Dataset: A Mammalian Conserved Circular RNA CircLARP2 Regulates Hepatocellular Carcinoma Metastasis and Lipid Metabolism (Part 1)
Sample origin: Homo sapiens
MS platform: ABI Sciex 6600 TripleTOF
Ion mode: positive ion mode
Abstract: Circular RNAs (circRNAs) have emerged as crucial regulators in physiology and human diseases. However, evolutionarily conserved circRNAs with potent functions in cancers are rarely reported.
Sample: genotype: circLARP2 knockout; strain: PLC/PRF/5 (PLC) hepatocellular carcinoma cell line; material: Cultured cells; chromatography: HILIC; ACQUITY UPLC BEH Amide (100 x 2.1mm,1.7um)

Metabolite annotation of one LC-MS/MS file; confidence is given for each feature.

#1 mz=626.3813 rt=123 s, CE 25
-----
184.073 ... 100.00 = C5H15NO4P+
463.219 ... 9.54
626.385 ... 4.43 = C33H57NO8P+ precursor
-----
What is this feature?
The ion is best explained as C33H57NO8P+.

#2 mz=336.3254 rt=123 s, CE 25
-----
81.070 ... 27.54 = C6H9+
83.086 ... 21.02 = C6H11+
95.086 ... 37.28 = C7H11+
97.101 ... 22.14 = C7H13+
109.101 ... 28.15 = C8H13+
121.101 ... 14.34 = C9H13+
123.117 ... 19.54 = C9H15+
301.288 ... 47.61 = C22H37+ (loss of H2O + NH3)
319.299 ... 83.98 = C22H39O+ (loss of NH3)
336.327 ... 100.00 = C22H42NO+ precursor
-----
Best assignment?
Composition C22H42NO+; not identified further.

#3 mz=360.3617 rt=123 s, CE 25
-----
91.055 ... 5.58 = C7H7+
116.053 ... 0.60
268.299 ... 7.46 = C18H38N+ (loss of C7H8)
360.362 ... 100.00 = C25H46N+ precursor
-----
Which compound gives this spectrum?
Cetalkonium, CCCCCCCCCCCCCCCC[N+](C)(C)Cc1ccccc1 or a close isomer (C25H46N, [M]+).
Structure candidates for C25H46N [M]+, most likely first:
  Cetalkonium, CCCCCCCCCCCCCCCC[N+](C)(C)Cc1ccccc1 (93%)
  other (7%)
